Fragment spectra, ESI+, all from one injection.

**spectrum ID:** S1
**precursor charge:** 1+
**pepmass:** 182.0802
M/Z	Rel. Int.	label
136.076	100	C8H10NO+ (loss of CH2O2)
165.055	61	C9H9O3+ (loss of NH3)
182.081	34	C9H12NO3+ (precursor)
123.046	22
159.970	10
119.049	7	C8H7O+ (loss of CH5NO2)
141.961	6
137.078	5
147.044	4	C9H7O2+ (loss of H2O + NH3)
97.969	3
$$$$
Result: Tyrosine, C9H11NO3, [M+H]+, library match (level 2). SMILES Oc1ccc(CC(N)C(=O)O)cc1. (Carboxylic acids and derivatives). RT 0.6 min.

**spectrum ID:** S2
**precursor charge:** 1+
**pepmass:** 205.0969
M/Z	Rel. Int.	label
188.070	100	C11H10NO2+ (loss of NH3)
146.062	34
118.067	12
144.081	9	C10H10N+ (loss of CH3NO2)
205.097	7	C11H13N2O2+ (precursor)
132.082	6
189.072	5
143.070	5
170.063	5
159.091	4	C10H11N2+ (loss of CH2O2)
$$$$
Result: C11H12N2O2, seen as [M+H]+. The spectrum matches Tryptophan, NC(Cc1c[nH]c2ccccc12)C(=O)O (MSI level 2). Could also be O=C(O)CNCc1c[nH]c2ccccc12. Class: Organoheterocyclic compounds / Indoles and derivatives. RT 2.1 min.

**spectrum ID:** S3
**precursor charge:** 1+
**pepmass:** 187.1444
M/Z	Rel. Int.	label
187.145	100	C9H19N2O2+ (precursor)
145.134	62	C7H17N2O+ (loss of C2H2O)
128.107	36	C7H14NO+ (*CCCCCNC(C)=O)
86.096	13	C5H12N+
146.060	12
169.134	6
146.141	4
118.065	4
144.078	3
115.054	2
$$$$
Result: N-(5-acetamidopentyl)acetamide, CC(=O)NCCCCCNC(C)=O; C9H18N2O2, [M+H]+. No standard was run. Likely class: Carboxylic acids and derivatives. RT 2.1 min.
Chance of each structure for C9H18N2O2 [M+H]+: N-(5-acetamidopentyl)acetamide, CC(=O)NCCCCCNC(C)=O 0.96 | none of these 0.04

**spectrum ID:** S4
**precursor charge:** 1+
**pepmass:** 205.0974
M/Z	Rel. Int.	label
188.071	100	C11H10NO2+ (loss of NH3)
146.060	32	C9H8NO+ (loss of C2H5NO)
205.096	13	C11H13N2O2+ (precursor)
118.065	9	C8H8N+ (loss of C3H5NO2)
189.075	8
144.081	7	C10H10N+ (loss of CH3NO2)
159.092	5	C10H11N2+ (loss of CH2O2)
170.062	4
143.071	4
147.064	3
$$$$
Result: Level 2: Tryptophan | C11H12N2O2 | [M+H]+ | NC(Cc1c[nH]c2ccccc12)C(=O)O Could also be O=C(O)CNCc1c[nH]c2ccccc12. Class: Organoheterocyclic compounds / Indoles and derivatives. RT 2.1 min.

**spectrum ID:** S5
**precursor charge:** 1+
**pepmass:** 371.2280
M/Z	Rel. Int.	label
133.086	100
371.228	100	C16H35O9+ (precursor)
89.060	97	C4H9O2+
177.113	54
221.138	13	C10H21O5+
327.201	8	C14H31O8+ (loss of C2H4O)
283.176	7	C12H27O7+ (loss of C4H8O2)
134.089	7
178.116	5
90.063	4
$$$$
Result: Ion formula C16H35O9+; adduct and structure open. Likely class: Organooxygen compounds. RT 2.7 min.

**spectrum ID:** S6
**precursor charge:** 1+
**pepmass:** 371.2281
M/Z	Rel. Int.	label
371.228	100	C16H35O9+ (precursor)
133.086	89
89.060	72	C4H9O2+
177.112	50
221.139	10	C10H21O5+
327.202	8	C14H31O8+ (loss of C2H4O)
283.175	7	C12H27O7+ (loss of C4H8O2)
134.090	6
178.116	5
265.164	4	C12H25O6+
$$$$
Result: Ion formula C16H35O9+; adduct and structure open. Likely class: Organooxygen compounds. RT 2.7 min.

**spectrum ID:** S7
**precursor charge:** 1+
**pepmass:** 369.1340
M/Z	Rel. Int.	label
177.054	100	C10H9O3+
145.031	24
369.137	14
213.061	13
178.058	11
285.115	10
367.181	9
203.066	8
199.047	6
367.132	6
$$$$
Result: C21H21O6+; most likely C21H20O6 as [M+H]+. No structure assigned. RT 4.3 min.
Chance of each structure for C21H20O6 [M+H]+: curcumin, COc1cc(C=CC(=O)CC(=O)C=Cc2ccc(O)c(OC)c2)ccc1O 0.07 | COc1ccc(C=CC(=O)C=C(O)C=Cc2ccc(OC)c(O)c2)cc1O 0.05 | COc1ccc(C=CC(=O)CC(=O)C=Cc2cccc(O)c2OC)cc1O 0.05 | 1,7-bis(3-hydroxy-4-methoxyphenyl)hepta-1,6-diene-3,5-dione, COc1ccc(C=CC(=O)CC(=O)C=Cc2ccc(OC)c(O)c2)cc1O 0.04 | COc1cc(C=CC(=O)CC(=O)C=Cc2cc(O)ccc2OC)ccc1O 0.04 | none of these 0.75

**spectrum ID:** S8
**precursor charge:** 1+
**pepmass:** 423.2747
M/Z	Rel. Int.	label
341.247	100	C23H33O2+ (loss of CH6O4)
405.263	90	C24H37O5+ (loss of H2O)
387.253	83	C24H35O4+ (loss of 2 H2O)
369.243	68	C24H33O3+ (loss of 3 H2O)
351.234	35
423.275	30	C24H39O6+ (precursor)
406.266	27
359.259	25	C23H35O3+ (loss of CH2O2 + H2O)
342.253	21	C23H34O2+•
323.241	19	C16H35O6+
$$$$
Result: Ion formula C24H39O6+; adduct and structure open. Likely class: Steroids and steroid derivatives. RT 4.3 min.

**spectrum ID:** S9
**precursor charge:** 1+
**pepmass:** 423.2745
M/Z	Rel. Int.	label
405.264	100	C24H37O5+ (loss of H2O)
341.248	91	C23H33O2+ (loss of CH6O4)
387.253	78	C24H35O4+ (loss of 2 H2O)
369.242	72	C24H33O3+ (loss of 3 H2O)
423.274	35	C24H39O6+ (precursor)
351.234	32
406.267	25
342.250	19
323.236	18	C23H31O+
359.260	17
$$$$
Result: Ion formula C24H39O6+; adduct and structure open. Likely class: Steroids and steroid derivatives. RT 4.3 min.

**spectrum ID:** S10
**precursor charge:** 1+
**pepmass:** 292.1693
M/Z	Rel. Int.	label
231.116	100	C18H15+ (loss of C2H7NO)
215.085	92	C17H11+ (loss of C3H11NO)
292.169	87	C20H22NO+ (precursor)
216.092	80	C17H12+•
229.101	35	C18H13+ (loss of C2H9NO)
217.098	18
264.176	14
115.054	14	C9H7+
265.174	13
179.084	12	C14H11+
$$$$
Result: Ion formula C20H22NO+; adduct and structure open. Likely class: Dibenzocycloheptenes. RT 4.6 min.

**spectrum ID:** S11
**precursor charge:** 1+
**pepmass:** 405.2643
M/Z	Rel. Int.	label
387.253	100	C24H35O4+ (loss of H2O)
341.248	85	C23H33O2+ (loss of CH2O2 + H2O)
351.233	43	C24H31O2+ (loss of 3 H2O)
388.258	28
342.250	28
369.242	26	C24H33O3+ (loss of 2 H2O)
147.116	19	C11H15+
145.104	17
333.225	16
352.238	14
$$$$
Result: Ion formula C24H37O5+; adduct and structure open. Likely class: Steroids and steroid derivatives. RT 5.0 min.

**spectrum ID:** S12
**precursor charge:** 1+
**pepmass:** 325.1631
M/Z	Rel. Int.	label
325.162	100	C15H26NaO6+ (precursor)
265.141	14	C13H22NaO4+ (loss of C2H4O2)
323.183	11
123.118	11	C9H15+
266.140	3
124.120	2
83.010	2	C2H4NaO2+
263.162	1	C14H24NaO3+ (loss of CH2O3)
183.138	1	C11H19O2+
81.068	1
$$$$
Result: C15H26NaO6+; most likely C15H26O6 as [M+Na]+. No structure assigned. RT 5.1 min.
Chance of each structure for C15H26O6 [M+Na]+: 2,2-bis(acetyloxymethyl)heptyl acetate, CCCCCC(COC(C)=O)(COC(C)=O)COC(C)=O 0.08 | (3,6-diacetyloxy-2,4-dimethylheptyl) acetate, CC(=O)OCC(C)C(OC(C)=O)C(C)CC(C)OC(C)=O 0.08 | none of these 0.84

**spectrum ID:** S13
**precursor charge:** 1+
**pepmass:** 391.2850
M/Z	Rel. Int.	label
373.274	100	C24H37O3+ (loss of H2O)
355.264	88	C24H35O2+ (loss of 2 H2O)
309.258	56	C23H33+ (loss of CH6O4)
374.278	25
391.285	22	C24H39O4+ (precursor)
337.252	20	C24H33O+ (loss of 3 H2O)
310.261	19
356.267	19
145.102	19
199.149	11	C15H19+
$$$$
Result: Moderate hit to 12-Ketolithocholic acid, CC(CCC(=O)O)C1CCC2C3CCC4CC(O)CCC4(C)C3CC(=O)C12C; C24H38O4 as [M+H]+. The formula is firmer than the structure. Class: Lipids and lipid-like molecules > Steroids and steroid derivatives. RT 5.2 min.

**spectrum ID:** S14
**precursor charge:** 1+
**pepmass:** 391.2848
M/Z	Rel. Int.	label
373.274	100	C24H37O3+ (loss of H2O)
355.264	96	C24H35O2+ (loss of 2 H2O)
309.258	67	C23H33+ (loss of CH6O4)
391.285	27	C24H39O4+ (precursor)
374.277	26
337.253	24	C24H33O+ (loss of 3 H2O)
356.267	23
145.102	21	C11H13+
310.262	13
215.179	10	C16H23+
$$$$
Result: C24H38O4, seen as [M+H]+. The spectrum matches 12-Ketolithocholic acid, CC(CCC(=O)O)C1CCC2C3CCC4CC(O)CCC4(C)C3CC(=O)C12C (MSI level 2). (Steroids and steroid derivatives). RT 5.2 min.

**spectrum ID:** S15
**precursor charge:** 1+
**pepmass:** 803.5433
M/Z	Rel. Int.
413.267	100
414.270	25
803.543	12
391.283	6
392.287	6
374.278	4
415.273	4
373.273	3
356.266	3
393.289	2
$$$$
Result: Ion formula C48H76NaO8+; adduct and structure open. Likely class: Steroids and steroid derivatives. RT 5.2 min.

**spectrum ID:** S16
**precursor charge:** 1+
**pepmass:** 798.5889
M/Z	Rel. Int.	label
413.267	100	C26H37O4+
391.284	98	C24H39O4+
373.274	58	C24H37O3+
355.263	41	C24H35O2+
408.311	39	C24H42NO4+
309.258	29	C23H33+
392.287	22
356.266	13
374.277	11
337.253	10	C24H33O+
$$$$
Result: Ion formula C48H80NO8+; adduct and structure open. Another ion of the same compound would help confirm this. RT 5.2 min.

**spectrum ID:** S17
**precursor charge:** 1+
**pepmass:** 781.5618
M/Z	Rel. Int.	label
391.285	100	C24H39O4+
373.274	51	C24H37O3+
355.264	44	C24H35O2+
309.258	35	C23H33+
392.288	28
337.254	14
374.278	13
356.267	11
310.261	10
145.102	7
$$$$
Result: Ion formula C48H77O8+; adduct and structure open. Likely class: Steroids and steroid derivatives. RT 5.2 min.

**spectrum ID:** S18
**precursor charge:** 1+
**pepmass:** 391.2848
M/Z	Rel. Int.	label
373.274	100	C24H37O3+ (loss of H2O)
355.264	91	C24H35O2+ (loss of 2 H2O)
309.258	62	C23H33+ (loss of CH6O4)
374.278	26
391.285	25	C24H39O4+ (precursor)
356.267	23
337.253	22	C24H33O+ (loss of 3 H2O)
145.102	17	C11H13+
310.261	14
199.148	8	C15H19+
$$$$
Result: [M+H]+ of 12-Ketolithocholic acid (C24H38O4); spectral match. CC(CCC(=O)O)C1CCC2C3CCC4CC(O)CCC4(C)C3CC(=O)C12C. Compound class: Lipids and lipid-like molecules > Steroids and steroid derivatives. May be an in-source fragment of S16. RT 5.2 min.

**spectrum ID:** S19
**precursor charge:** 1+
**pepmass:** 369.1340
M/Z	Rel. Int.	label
177.055	100
369.134	51	C21H21O6+ (precursor)
145.029	44	C9H5O2+
285.114	40
161.060	17	C10H9O2+
253.087	17	C16H13O3+
245.082	16	C14H13O4+
178.059	11
286.115	9
219.066	9	C12H11O4+
$$$$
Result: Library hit: curcumin; C21H20O6; [M+H]+; COc1cc(C=CC(=O)CC(=O)C=Cc2ccc(O)c(OC)c2)ccc1O. Alternative with the same formula: COc1cc(C=CC(=O)C=C(O)C=Cc2ccc(O)c(OC)c2)ccc1O. Belongs to Phenylpropanoids and polyketides / Diarylheptanoids. RT 5.2 min.

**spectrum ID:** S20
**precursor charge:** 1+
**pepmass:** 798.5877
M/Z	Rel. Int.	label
413.267	100	C26H37O4+
391.285	97	C24H39O4+
408.311	49	C24H42NO4+
373.274	47	C24H37O3+
355.263	39	C24H35O2+
309.258	35	C23H33+
392.289	30
337.254	16	C24H33O+
374.277	13
409.312	10
$$$$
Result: Ion formula C48H80NO8+; adduct and structure open. Another ion of the same compound would help confirm this. RT 5.2 min.

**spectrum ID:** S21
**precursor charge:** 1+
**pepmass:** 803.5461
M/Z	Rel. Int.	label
413.267	100
411.253	31	C26H35O4+
414.271	27
803.541	12	C48H76NaO8+ (precursor)
412.254	9
392.287	6
409.315	4
801.524	3
374.273	3
391.292	3
$$$$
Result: Ion formula C48H76NaO8+; adduct and structure open. Likely class: Steroids and steroid derivatives. RT 5.2 min.

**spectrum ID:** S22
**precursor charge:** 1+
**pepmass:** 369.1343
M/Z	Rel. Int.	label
177.055	100	C10H9O3+
369.134	88	C21H21O6+ (precursor)
285.113	53	C17H17O4+ (loss of C4H4O2)
145.029	31	C9H5O2+
245.082	23
161.060	15
219.066	13	C12H11O4+
151.076	12	C9H11O2+
175.076	10
178.058	10
$$$$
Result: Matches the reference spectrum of curcumin. Formula C21H20O6, ion [M+H]+, structure C(=O)(C=Cc1ccc(O)c(OC)c1)CC(=O)C=Cc1ccc(O)c(OC)c1. Ambiguous: COc1cc(C=CC(=O)C=C(O)C=Cc2ccc(O)c(OC)c2)ccc1O fits too. (Phenylpropanoids and polyketides / Diarylheptanoids). RT 5.2 min.

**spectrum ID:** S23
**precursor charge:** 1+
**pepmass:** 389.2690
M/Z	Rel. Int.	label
371.259	100	C24H35O3+ (loss of H2O)
325.253	48	C23H33O+ (loss of CH2O2 + H2O)
372.261	23
353.248	20	C24H33O2+ (loss of 2 H2O)
147.118	17
145.101	13	C11H13+
373.271	11
199.149	10	C15H19+
326.259	10	C23H34O+•
213.164	9	C16H21+
$$$$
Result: Ion formula C24H37O4+; adduct and structure open. Likely class: Steroids and steroid derivatives. RT 5.2 min.

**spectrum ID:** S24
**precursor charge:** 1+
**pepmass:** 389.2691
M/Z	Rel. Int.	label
371.259	100	C24H35O3+ (loss of H2O)
325.253	39	C23H33O+ (loss of CH2O2 + H2O)
372.262	24
353.249	18	C24H33O2+ (loss of 2 H2O)
147.117	13	C11H15+
389.268	9	C24H37O4+ (precursor)
326.256	8
145.102	6
335.238	6	C24H31O+ (loss of 3 H2O)
354.253	5
$$$$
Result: Ion formula C24H37O4+; adduct and structure open. Likely class: Steroids and steroid derivatives. RT 5.2 min.

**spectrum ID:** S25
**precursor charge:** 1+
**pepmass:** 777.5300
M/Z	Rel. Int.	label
371.258	100	C24H35O3+
389.270	87	C24H37O4+
325.253	46	C23H33O+
372.262	28
390.272	23
353.249	18	C24H33O2+
326.257	10
335.236	7	C24H31O+
147.117	6	C11H15+
307.244	5
$$$$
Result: Ion formula C48H73O8+; adduct and structure open. Likely class: Steroids and steroid derivatives. RT 5.2 min.

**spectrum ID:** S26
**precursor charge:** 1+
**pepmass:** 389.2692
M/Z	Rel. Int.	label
371.258	100	C24H35O3+ (loss of H2O)
325.253	42	C23H33O+ (loss of CH2O2 + H2O)
372.262	24
353.249	18	C24H33O2+ (loss of 2 H2O)
147.117	14	C11H15+
389.270	8	C24H37O4+ (precursor)
326.257	8
335.238	7	C24H31O+ (loss of 3 H2O)
307.243	5	C23H31+ (loss of CH6O4)
213.164	5	C16H21+
$$$$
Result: Ion formula C24H37O4+; adduct and structure open. Likely class: Steroids and steroid derivatives. RT 5.3 min.

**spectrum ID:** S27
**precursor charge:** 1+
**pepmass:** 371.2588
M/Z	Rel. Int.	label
371.258	100	C24H35O3+ (precursor)
325.253	85	C23H33O+ (loss of CH2O2)
177.055	65	C10H9O3+
147.116	36	C11H15+
353.247	33	C24H33O2+ (loss of H2O)
285.114	27
369.136	27
145.101	22	C11H13+
145.028	22	C9H5O2+
326.257	21
$$$$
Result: Ion formula C24H35O3+; adduct and structure open. Likely class: Steroids and steroid derivatives. May be an in-source fragment. RT 5.3 min.

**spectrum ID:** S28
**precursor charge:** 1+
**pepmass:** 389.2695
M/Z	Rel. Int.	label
371.259	100	C24H35O3+ (loss of H2O)
325.253	37	C23H33O+ (loss of CH2O2 + H2O)
372.261	25
353.248	17	C24H33O2+ (loss of 2 H2O)
147.117	14	C11H15+
326.258	9
335.238	7	C24H31O+ (loss of 3 H2O)
389.268	7	C24H37O4+ (precursor)
145.102	5
307.242	5	C23H31+ (loss of CH6O4)
$$$$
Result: Ion formula C24H37O4+; adduct and structure open. Likely class: Steroids and steroid derivatives. RT 5.3 min.

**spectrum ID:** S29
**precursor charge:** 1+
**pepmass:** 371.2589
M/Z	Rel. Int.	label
177.055	100	C10H9O3+
371.260	74	C24H35O3+ (precursor)
285.114	44
325.253	42	C23H33O+ (loss of CH2O2)
145.028	41	C9H5O2+
369.137	35
178.061	24
353.247	22	C24H33O2+ (loss of H2O)
147.117	20	C11H15+
161.059	18	C10H9O2+
$$$$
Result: Ion formula C24H35O3+; adduct and structure open. Likely class: Steroids and steroid derivatives. May be an in-source fragment. RT 5.3 min.

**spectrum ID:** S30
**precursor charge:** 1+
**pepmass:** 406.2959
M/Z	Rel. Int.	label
371.257	100	C24H35O3+ (loss of H2O + NH3)
389.268	57	C24H37O4+ (loss of NH3)
325.252	48	C23H33O+ (loss of CH7NO3)
147.117	17	C11H15+
390.268	16
372.261	14
406.299	14	C24H40NO4+ (precursor)
353.250	13
149.134	12
326.256	9
$$$$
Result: C24H40NO4+; most likely C24H36O4 as [M+NH4]+. No structure assigned. Likely class: Steroids and steroid derivatives. RT 5.3 min.
Chance of each structure for C24H36O4 [M+NH4]+: 3,12-Diketocholanic acid, CC(CCC(=O)O)C1CCC2C3CCC4CC(=O)CCC4(C)C3CC(=O)C12C 0.40 | 3,7-Diketocholanic acid, CC(CCC(=O)O)C1CCC2C3C(=O)CC4CC(=O)CCC4(C)C3CCC12C 0.03 | none of these 0.57

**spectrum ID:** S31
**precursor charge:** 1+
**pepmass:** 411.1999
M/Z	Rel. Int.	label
411.200	100	C19H32NaO8+ (precursor)
149.133	13	C11H17+
351.180	12	C19H27O6+ (loss of H5NaO2)
291.157	5
409.221	4
107.086	2	C8H11+
352.178	1
150.141	1
189.164	1	C14H21+
355.261	1
$$$$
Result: C19H32NaO8+; most likely C19H32O8 as [M+Na]+. No structure assigned. Likely class: Carboxylic acids and derivatives. RT 5.3 min.

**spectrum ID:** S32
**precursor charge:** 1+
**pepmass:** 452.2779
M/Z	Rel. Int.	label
311.258	100	C19H35O3+
452.273	48	C21H43NO7P+ (precursor)
434.269	16
391.220	12
167.149	11
202.137	8
312.263	8
181.020	7
365.166	7
99.044	7	C5H7O2+
$$$$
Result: LPE 16:1, C21H42NO7P, [M+H]+; lysophosphatidylethanolamine by its class-specific fragments. RT 5.5 min.

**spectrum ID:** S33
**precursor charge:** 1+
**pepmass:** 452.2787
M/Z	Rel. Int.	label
311.256	100	C19H35O3+
452.275	46	C21H43NO7P+ (precursor)
434.270	12
379.233	11
405.166	11
155.012	10
216.063	10	C5H15NO6P+
190.172	9
311.226	9
369.144	9
$$$$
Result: [M+H]+ of LPE 16:1, C21H42NO7P (rule-based lipid annotation). RT 5.6 min.

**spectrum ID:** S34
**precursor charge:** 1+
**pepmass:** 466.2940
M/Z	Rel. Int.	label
325.274	100	C20H37O3+
326.276	21
199.168	21	C12H23O2+
313.272	11	C19H37O3+
151.114	10
419.177	9
466.290	9	C22H45NO7P+ (precursor)
331.179	7
383.159	7
464.348	6
$$$$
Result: LPE 17:1, C22H44NO7P, [M+H]+; lysophosphatidylethanolamine by its class-specific fragments. RT 5.7 min.

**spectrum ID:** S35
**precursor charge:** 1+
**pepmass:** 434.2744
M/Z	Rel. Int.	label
357.227	100	C19H33O6+ (loss of C2H7NO2)
177.165	68
297.207	36	C17H29O4+
121.101	31	C9H13+
95.087	24
237.185	23	C15H25O2+
81.069	22	C6H9+
298.210	17
358.234	14
175.149	11	C13H19+
$$$$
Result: C21H40NO8+; most likely C21H36O8 as [M+NH4]+. No structure assigned. Likely class: Carboxylic acids and derivatives. RT 5.8 min.
Chance of each structure for C21H36O8 [M+NH4]+: [7-acetyloxy-4,4-bis(3-acetyloxypropyl)heptyl] acetate, CC(=O)OCCCC(CCCOC(C)=O)(CCCOC(C)=O)CCCOC(C)=O 0.07 | [(2S,3S,4R)-2,3,4-triacetyloxytridecyl] acetate, CCCCCCCCCC(OC(C)=O)C(OC(C)=O)C(COC(C)=O)OC(C)=O 0.05 | none of these 0.88

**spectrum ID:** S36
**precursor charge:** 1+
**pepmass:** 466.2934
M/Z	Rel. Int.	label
325.275	100	C20H37O3+
466.293	60	C22H45NO7P+ (precursor)
326.277	24
448.278	11
327.276	9
295.286	7
449.294	5
216.066	5
98.984	4	H4O4P+
171.136	4
$$$$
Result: [M+H]+ of LPE 17:1, C22H44NO7P (rule-based lipid annotation). RT 5.8 min.

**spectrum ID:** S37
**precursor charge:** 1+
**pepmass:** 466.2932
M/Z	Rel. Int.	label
325.275	100	C20H37O3+
466.293	44	C22H45NO7P+ (precursor)
326.280	17
448.278	17
216.068	8
294.275	7
405.247	5
155.011	4
327.295	4
313.288	3
$$$$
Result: Fragments are those of a lysophosphatidylethanolamine. Mass fits LPE 17:1, C22H44NO7P, as [M+H]+. RT 5.8 min.

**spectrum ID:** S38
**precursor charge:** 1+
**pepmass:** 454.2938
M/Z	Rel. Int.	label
313.275	100	C19H37O3+
454.294	50	C21H45NO7P+ (precursor)
436.282	19	C21H43NO6P+ (loss of H2O)
314.278	17
282.280	10	C18H36NO+
393.241	10	C19H38O6P+ (loss of C2H7NO)
216.063	6	C5H15NO6P+
437.288	5
283.286	2
315.282	2
$$$$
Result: Level 3: LPE 16:0 | C21H44NO7P | [M+H]+. RT 5.9 min.

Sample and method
Organism or sample type: Homo sapiens
Instrument: maXis
Study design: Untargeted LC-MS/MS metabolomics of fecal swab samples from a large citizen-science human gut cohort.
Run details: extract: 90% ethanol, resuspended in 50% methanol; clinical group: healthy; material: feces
Title: AmericanGut3K dataset
